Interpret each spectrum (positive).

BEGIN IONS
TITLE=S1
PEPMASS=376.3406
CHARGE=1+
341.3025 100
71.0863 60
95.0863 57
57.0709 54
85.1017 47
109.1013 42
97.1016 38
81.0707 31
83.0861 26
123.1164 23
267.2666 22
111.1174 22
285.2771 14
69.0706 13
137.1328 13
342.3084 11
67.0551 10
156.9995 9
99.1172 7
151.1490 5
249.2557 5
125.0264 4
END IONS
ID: [M+NH4]+ of MG 18:0, C21H42O4; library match, given at the level the spectrum supports. Class: monoacylglycerol. Elutes at 17.0 min. Energy setting: 30.
Assigned peaks: 71.0863: C5H11+ | 81.0707: C6H9+ | 83.0861: C6H11+ | 85.1017: C6H13+ | 95.0863: C7H11+ | 97.1016: C7H13+ | 99.1172: C7H15+ | 109.1013: C8H13+ | 111.1174: C8H15+ | 123.1164: C9H15+ | 137.1328: C10H17+ | 151.1490: C11H19+

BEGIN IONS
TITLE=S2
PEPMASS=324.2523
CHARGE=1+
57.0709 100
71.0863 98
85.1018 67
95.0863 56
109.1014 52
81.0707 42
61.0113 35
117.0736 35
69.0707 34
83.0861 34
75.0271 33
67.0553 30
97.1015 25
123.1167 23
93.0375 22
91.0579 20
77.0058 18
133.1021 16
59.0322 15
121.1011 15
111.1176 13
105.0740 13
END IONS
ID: Composition C19H34NO3+; not identified further. Confidence 0.99. Elutes at 17.0 min. Energy setting: 30.
Assigned peaks: 57.0709: C4H9+ | 67.0553: C5H7+ | 69.0707: C5H9+ | 71.0863: C5H11+ | 81.0707: C6H9+ | 83.0861: C6H11+ | 85.1018: C6H13+ | 95.0863: C7H11+ | 97.1015: C7H13+ | 109.1014: C8H13+ | 111.1176: C8H15+ | 121.1011: C9H13+ | 123.1167: C9H15+ | 133.1021: C10H13+ (loss of C9H21NO3)

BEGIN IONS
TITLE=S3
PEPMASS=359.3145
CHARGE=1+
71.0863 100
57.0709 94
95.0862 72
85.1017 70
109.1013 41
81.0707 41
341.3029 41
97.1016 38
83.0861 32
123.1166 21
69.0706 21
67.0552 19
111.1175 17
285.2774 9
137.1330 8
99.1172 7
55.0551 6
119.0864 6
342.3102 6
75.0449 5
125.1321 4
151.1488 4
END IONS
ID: MG 18:0, C21H42O4, [M+H]+ (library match). Branching and the place of the chain on the backbone are not determined. Class: monoacylglycerol. Elutes at 17.1 min. Energy setting: 30.
Assigned peaks: 55.0551: C4H7+ | 57.0709: C4H9+ | 67.0552: C5H7+ | 69.0706: C5H9+ | 71.0863: C5H11+ | 75.0449: C3H7O2+ | 81.0707: C6H9+ | 83.0861: C6H11+ | 85.1017: C6H13+ | 95.0862: C7H11+ | 97.1016: C7H13+ | 99.1172: C7H15+ | 109.1013: C8H13+ | 111.1175: C8H15+ | 123.1166: C9H15+ | 137.1330: C10H17+ | 151.1488: C11H19+

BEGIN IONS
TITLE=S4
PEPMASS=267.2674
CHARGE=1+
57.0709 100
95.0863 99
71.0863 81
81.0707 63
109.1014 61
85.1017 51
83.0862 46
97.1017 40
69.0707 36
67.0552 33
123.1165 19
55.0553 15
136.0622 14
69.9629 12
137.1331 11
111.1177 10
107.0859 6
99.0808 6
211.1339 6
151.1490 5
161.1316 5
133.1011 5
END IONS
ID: Composition C18H35O+; not identified further. Confidence 1.00. Elutes at 17.1 min. Energy setting: 30.
Candidates for C18H34O [M+H]+, with the chance of each: 5% octadec-1-yn-3-ol, C#CC(O)CCCCCCCCCCCCCCC | 5% octadec-1-en-5-one, C=CCCC(=O)CCCCCCCCCCCCC | 4% octadec-17-en-6-one, C=CCCCCCCCCCCC(=O)CCCCC | 86% none of these
Assigned peaks: 55.0553: C4H7+ | 57.0709: C4H9+ | 67.0552: C5H7+ | 69.0707: C5H9+ (loss of C13H26O) | 71.0863: C5H11+ (loss of C13H24O) | 81.0707: C6H9+ (loss of C12H26O) | 83.0862: C6H11+ (loss of C12H24O) | 85.1017: C6H13+ (loss of C12H22O) | 95.0863: C7H11+ (loss of C11H24O) | 97.1017: C7H13+ (loss of C11H22O) | 99.0808: C6H11O+ (loss of C12H24) | 107.0859: C8H11+ (loss of C10H24O) | 109.1014: C8H13+ (loss of C10H22O) | 111.1177: C8H15+ (loss of C10H20O) | 123.1165: C9H15+ (loss of C9H20O) | 137.1331: C10H17+ (loss of C8H18O) | 151.1490: C11H19+ (loss of C7H16O)

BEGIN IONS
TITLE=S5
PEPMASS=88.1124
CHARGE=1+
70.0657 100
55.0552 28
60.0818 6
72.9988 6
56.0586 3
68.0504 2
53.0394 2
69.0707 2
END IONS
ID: Unknown. Elutes at 17.3 min. Energy setting: 30.

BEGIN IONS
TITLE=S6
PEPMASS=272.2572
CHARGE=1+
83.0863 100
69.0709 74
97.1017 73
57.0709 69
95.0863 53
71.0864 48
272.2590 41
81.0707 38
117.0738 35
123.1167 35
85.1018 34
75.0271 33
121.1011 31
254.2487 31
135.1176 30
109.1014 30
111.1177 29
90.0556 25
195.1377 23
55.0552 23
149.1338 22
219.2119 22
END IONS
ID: Composition C16H34NO2+; not identified further. Confidence 1.00. Elutes at 17.4 min. Energy setting: 30.
Assigned peaks: 55.0552: C4H7+ | 57.0709: C4H9+ | 69.0709: C5H9+ | 71.0864: C5H11+ | 81.0707: C6H9+ (loss of C10H25NO2) | 83.0863: C6H11+ (loss of C10H23NO2) | 85.1018: C6H13+ (loss of C10H21NO2) | 95.0863: C7H11+ (loss of C9H23NO2) | 97.1017: C7H13+ (loss of C9H21NO2) | 109.1014: C8H13+ (loss of C8H21NO2) | 111.1177: C8H15+ (loss of C8H19NO2) | 121.1011: C9H13+ (loss of C7H21NO2) | 123.1167: C9H15+ (loss of C7H19NO2) | 135.1176: C10H15+ (loss of C6H19NO2) | 149.1338: C11H17+ (loss of C5H17NO2) | 219.2119: C16H27+ (loss of 2 H2O + NH3) | 254.2487: C16H32NO+ (loss of H2O) | 272.2590: C16H34NO2+ precursor

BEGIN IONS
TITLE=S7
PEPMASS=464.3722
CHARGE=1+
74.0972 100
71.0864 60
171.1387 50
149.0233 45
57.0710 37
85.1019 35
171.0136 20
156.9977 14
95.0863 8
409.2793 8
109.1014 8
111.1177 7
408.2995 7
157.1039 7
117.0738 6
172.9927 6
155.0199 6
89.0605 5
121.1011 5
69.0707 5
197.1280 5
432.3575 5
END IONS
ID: Composition C28H50NO4+; not identified further. Confidence 0.96. Elutes at 17.4 min. Energy setting: 30.
Assigned peaks: 57.0710: C4H9+ | 69.0707: C5H9+ | 71.0864: C5H11+ | 74.0972: C4H12N+ | 85.1019: C6H13+ | 95.0863: C7H11+ | 109.1014: C8H13+ | 111.1177: C8H15+ | 121.1011: C9H13+ | 149.0233: C8H5O3+ | 171.1387: C10H19O2+

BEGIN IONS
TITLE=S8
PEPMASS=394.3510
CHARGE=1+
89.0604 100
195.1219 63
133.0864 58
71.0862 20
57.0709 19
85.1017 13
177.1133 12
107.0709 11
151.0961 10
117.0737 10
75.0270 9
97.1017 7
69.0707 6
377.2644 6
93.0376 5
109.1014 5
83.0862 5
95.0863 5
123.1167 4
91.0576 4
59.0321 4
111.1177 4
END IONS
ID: C21H48NO5+; most likely C21H44O5 as [M+NH4]+. No structure assigned. Class: Organooxygen compounds. Confidence 0.95. Elutes at 17.6 min. Energy setting: 30.
Candidates for C21H44O5 [M+NH4]+, with the chance of each: 30% 2-[2-[2-(2-tridecoxyethoxy)ethoxy]ethoxy]ethanol, CCCCCCCCCCCCCOCCOCCOCCOCCO | 5% 2-[2-[2-[2-(11-methyldodecoxy)ethoxy]ethoxy]ethoxy]ethanol, CC(C)CCCCCCCCCCOCCOCCOCCOCCO | 65% none of these
Assigned peaks: 57.0709: C4H9+ | 69.0707: C5H9+ | 71.0862: C5H11+ | 83.0862: C6H11+ | 85.1017: C6H13+ | 95.0863: C7H11+ | 97.1017: C7H13+ | 107.0709: C4H11O3+ | 109.1014: C8H13+ | 151.0961: C6H15O4+

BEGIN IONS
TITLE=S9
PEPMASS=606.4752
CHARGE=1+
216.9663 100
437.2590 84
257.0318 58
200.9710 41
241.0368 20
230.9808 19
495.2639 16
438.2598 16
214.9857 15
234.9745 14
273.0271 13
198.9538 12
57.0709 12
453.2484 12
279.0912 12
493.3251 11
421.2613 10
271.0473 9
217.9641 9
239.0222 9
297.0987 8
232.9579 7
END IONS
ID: Unknown. Elutes at 17.8 min. Energy setting: 30.

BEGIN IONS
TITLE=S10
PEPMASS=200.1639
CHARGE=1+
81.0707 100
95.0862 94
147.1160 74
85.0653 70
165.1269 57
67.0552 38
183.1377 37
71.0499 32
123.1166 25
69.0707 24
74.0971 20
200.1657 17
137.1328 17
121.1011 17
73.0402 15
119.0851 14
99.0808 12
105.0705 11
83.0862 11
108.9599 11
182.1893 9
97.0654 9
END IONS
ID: Composition C11H22NO2+; not identified further. Confidence 0.96. Elutes at 18.0 min. Energy setting: 30.
Assigned peaks: 67.0552: C5H7+ (loss of C6H15NO2) | 69.0707: C5H9+ (loss of C6H13NO2) | 71.0499: C4H7O+ (loss of C7H15NO) | 74.0971: C4H12N+ (loss of C7H10O2) | 81.0707: C6H9+ (loss of C5H13NO2) | 83.0862: C6H11+ (loss of C5H11NO2) | 85.0653: C5H9O+ (loss of C6H13NO) | 95.0862: C7H11+ (loss of C4H11NO2) | 97.0654: C6H9O+ (loss of C5H13NO) | 99.0808: C6H11O+ (loss of C5H11NO) | 105.0705: C8H9+ (loss of C3H13NO2) | 119.0851: C9H11+ (loss of C2H11NO2) | 121.1011: C9H13+ (loss of C2H9NO2) | 123.1166: C9H15+ (loss of C2H7NO2) | 137.1328: C10H17+ (loss of CH5NO2) | 183.1377: C11H19O2+ (loss of NH3) | 200.1657: C11H22NO2+ precursor

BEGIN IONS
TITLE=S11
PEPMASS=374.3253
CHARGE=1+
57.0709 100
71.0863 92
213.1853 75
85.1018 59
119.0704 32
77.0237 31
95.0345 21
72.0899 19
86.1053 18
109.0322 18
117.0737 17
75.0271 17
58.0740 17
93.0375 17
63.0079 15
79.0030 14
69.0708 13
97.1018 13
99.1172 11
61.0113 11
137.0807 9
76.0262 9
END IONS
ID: C21H44NO4+; most likely C21H40O4 as [M+NH4]+. No structure assigned. Confidence 0.99. Elutes at 18.5 min. Energy setting: 30.
Assigned peaks: 57.0709: C4H9+ | 63.0079: CH3O3+ | 69.0708: C5H9+ | 71.0863: C5H11+ | 77.0237: C2H5O3+ | 79.0030: CH3O4+ | 85.1018: C6H13+ | 95.0345: C2H7O4+ | 97.1018: C7H13+ | 99.1172: C7H15+ | 119.0704: C5H11O3+ | 137.0807: C5H13O4+ | 213.1853: C13H25O2+ (loss of C8H19NO2)

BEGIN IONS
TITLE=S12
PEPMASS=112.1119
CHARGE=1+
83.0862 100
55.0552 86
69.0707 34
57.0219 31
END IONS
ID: Composition C7H14N+; not identified further. Confidence 0.98. Elutes at 18.6 min. Energy setting: 30.
Assigned peaks: 55.0552: C4H7+ (loss of C3H7N) | 69.0707: C5H9+ (loss of C2H5N) | 83.0862: C6H11+ (loss of CH3N)

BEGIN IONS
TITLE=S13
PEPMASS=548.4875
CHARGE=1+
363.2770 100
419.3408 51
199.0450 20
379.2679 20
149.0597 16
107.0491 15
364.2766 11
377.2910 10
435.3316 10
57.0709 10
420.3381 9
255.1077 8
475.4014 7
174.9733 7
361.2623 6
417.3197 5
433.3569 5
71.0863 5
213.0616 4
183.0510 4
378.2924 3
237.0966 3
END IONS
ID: Not annotated. Elutes at 18.7 min. Energy setting: 30.

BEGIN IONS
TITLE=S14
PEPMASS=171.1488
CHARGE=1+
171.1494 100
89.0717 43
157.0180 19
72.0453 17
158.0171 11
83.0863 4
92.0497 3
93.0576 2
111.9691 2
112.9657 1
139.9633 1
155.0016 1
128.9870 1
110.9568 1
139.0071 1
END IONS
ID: C9H19N2O+; most likely C9H18N2O as [M+H]+. No structure assigned. Confidence 0.98. Elutes at 19.5 min. Energy setting: 30.
Candidates for C9H18N2O [M+H]+, with the chance of each: 41% 3-Cyclohexyl-1,1-dimethylurea, CN(C)C(=O)NC1CCCCC1 | 59% none of these
Assigned peaks: 72.0453: C3H6NO+ (loss of C6H13N) | 83.0863: C6H11+ (loss of C3H8N2O) | 89.0717: C3H9N2O+ (loss of C6H10) | 92.0497: C6H6N+ (loss of C3H13NO) | 171.1494: C9H19N2O+ precursor

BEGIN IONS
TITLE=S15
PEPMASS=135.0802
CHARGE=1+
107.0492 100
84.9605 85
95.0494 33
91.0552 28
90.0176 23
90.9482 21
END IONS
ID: Composition C9H11O+; not identified further. Confidence 1.00. Elutes at 21.2 min. Energy setting: 30.
Assigned peaks: 91.0552: C7H7+ (loss of C2H4O) | 95.0494: C6H7O+ (loss of C3H4) | 107.0492: C7H7O+ (loss of C2H4)

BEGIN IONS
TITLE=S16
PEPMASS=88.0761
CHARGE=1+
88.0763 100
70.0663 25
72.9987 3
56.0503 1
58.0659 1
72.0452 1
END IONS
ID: Not annotated. Elutes at 21.5 min. Energy setting: 30.

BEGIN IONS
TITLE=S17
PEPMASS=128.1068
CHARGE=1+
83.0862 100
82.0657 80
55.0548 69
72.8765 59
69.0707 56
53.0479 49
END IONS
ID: Composition C7H14NO+; not identified further. Confidence 1.00. Elutes at 21.8 min. Energy setting: 30.
Candidates for C7H13NO [M+H]+, with the chance of each: 20% N-Cyclohexylformamide, O=CNC1CCCCC1 | 80% none of these
Assigned peaks: 55.0548: C4H7+ (loss of C3H7NO) | 69.0707: C5H9+ (loss of C2H5NO) | 82.0657: C5H8N+ (loss of C2H6O) | 83.0862: C6H11+ (loss of CH3NO)

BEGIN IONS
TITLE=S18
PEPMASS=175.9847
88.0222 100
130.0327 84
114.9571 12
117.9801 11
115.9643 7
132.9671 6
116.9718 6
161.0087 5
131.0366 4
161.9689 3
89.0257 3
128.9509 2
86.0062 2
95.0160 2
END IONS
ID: Unassigned. Elutes at 21.8 min. Energy setting: 30.

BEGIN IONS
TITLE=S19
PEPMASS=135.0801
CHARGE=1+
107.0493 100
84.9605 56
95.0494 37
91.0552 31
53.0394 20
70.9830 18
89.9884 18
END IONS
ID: Composition C9H11O+; not identified further. Confidence 1.00. Elutes at 22.3 min. Energy setting: 30.
Assigned peaks: 53.0394: C4H5+ (loss of C5H6O) | 91.0552: C7H7+ (loss of C2H4O) | 95.0494: C6H7O+ (loss of C3H4) | 107.0493: C7H7O+ (loss of C2H4)

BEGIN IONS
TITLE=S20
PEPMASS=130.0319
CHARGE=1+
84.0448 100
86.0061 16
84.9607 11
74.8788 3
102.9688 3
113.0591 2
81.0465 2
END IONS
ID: Composition C5H8NOS+; not identified further. Confidence 1.00. Elutes at 22.4 min. Energy setting: 30.
Assigned peaks: 84.0448: C4H6NO+ (loss of CH2S) | 86.0061: C3H4NS+ (loss of C2H4O)

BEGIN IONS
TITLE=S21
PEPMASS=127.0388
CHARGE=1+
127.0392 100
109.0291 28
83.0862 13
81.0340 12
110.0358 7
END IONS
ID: Composition C6H7O3+; not identified further. Confidence 1.00. Elutes at 22.6 min. Energy setting: 30.
Assigned peaks: 81.0340: C5H5O+ (loss of CH2O2) | 109.0291: C6H5O2+ (loss of H2O) | 110.0358: C6H6O2+• | 127.0392: C6H7O3+ precursor

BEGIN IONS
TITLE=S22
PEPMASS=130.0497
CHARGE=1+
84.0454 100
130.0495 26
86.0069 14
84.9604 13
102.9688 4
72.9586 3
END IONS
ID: Composition C5H8NO3+; not identified further. Class: Carboxylic acids and derivatives. Confidence 0.99. Elutes at 22.9 min. Energy setting: 30.
Candidates, with the chance of each: 30% glutamic acid, NC(CCC(=O)O)C(=O)O as [M+H-H2O]+ | 18% Pyroglutamic acid, O=C1CCC(C(=O)O)N1 as [M+H]+ | 6% 4-hydroxy-2,3-dihydro-1H-pyrrole-2-carboxylic acid, O=C(O)C1CC(O)=CN1 as [M+H]+ | 3% 1-formylazetidine-2-carboxylic acid, O=CN1CCC1C(=O)O as [M+H]+ | 43% none of these
Assigned peaks: 84.0454: C4H6NO+ (loss of CH2O2) | 130.0495: C5H8NO3+ precursor

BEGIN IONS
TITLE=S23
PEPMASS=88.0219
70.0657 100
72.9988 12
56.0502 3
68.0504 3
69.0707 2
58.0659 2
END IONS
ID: Unknown. Elutes at 26.6 min. Energy setting: 30.

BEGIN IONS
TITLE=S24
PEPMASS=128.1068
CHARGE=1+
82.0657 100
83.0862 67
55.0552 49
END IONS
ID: C7H14NO+; most likely C7H13NO as [M+H]+. No structure assigned. Confidence 0.90. Elutes at 27.3 min. Energy setting: 30.
Candidates for C7H13NO [M+H]+, with the chance of each: 48% N-Cyclohexylformamide, O=CNC1CCCCC1 | 21% Cyclohexanecarboxamide, NC(=O)C1CCCCC1 | 31% none of these
Assigned peaks: 55.0552: C4H7+ (loss of C3H7NO) | 82.0657: C5H8N+ (loss of C2H6O) | 83.0862: C6H11+ (loss of CH3NO)

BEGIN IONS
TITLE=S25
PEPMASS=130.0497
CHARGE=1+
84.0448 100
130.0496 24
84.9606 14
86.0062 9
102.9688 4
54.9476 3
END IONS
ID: Composition C5H8NO3+; not identified further. Class: Carboxylic acids and derivatives. Confidence 0.99. Elutes at 27.9 min. Energy setting: 30.
Candidates, with the chance of each: 30% glutamic acid, NC(CCC(=O)O)C(=O)O as [M+H-H2O]+ | 18% Pyroglutamic acid, O=C1CCC(C(=O)O)N1 as [M+H]+ | 6% 4-hydroxy-2,3-dihydro-1H-pyrrole-2-carboxylic acid, O=C(O)C1CC(O)=CN1 as [M+H]+ | 3% 1-formylazetidine-2-carboxylic acid, O=CN1CCC1C(=O)O as [M+H]+ | 43% none of these
Assigned peaks: 84.0448: C4H6NO+ (loss of CH2O2) | 130.0496: C5H8NO3+ precursor

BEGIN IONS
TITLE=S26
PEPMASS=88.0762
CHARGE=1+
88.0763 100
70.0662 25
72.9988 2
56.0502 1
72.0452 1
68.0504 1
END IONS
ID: Unknown. Elutes at 28.0 min. Energy setting: 30.

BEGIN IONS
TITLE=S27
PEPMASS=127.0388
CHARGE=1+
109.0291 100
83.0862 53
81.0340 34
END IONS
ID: Composition C6H7O3+; not identified further. Confidence 1.00. Elutes at 28.4 min. Energy setting: 30.
Assigned peaks: 81.0340: C5H5O+ (loss of CH2O2) | 109.0291: C6H5O2+ (loss of H2O)

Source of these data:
Species: Homo sapiens
Mass spectrometer: Agilent 6545 QTOF
Preparation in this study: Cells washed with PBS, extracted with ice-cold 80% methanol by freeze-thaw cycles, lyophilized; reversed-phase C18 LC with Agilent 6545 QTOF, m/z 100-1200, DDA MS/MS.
Material: breast cancer cells
Genotype: KDM2B knockdown (shKDM2B)
Extract: 80% methanol
Strain: MDA-MB-231
This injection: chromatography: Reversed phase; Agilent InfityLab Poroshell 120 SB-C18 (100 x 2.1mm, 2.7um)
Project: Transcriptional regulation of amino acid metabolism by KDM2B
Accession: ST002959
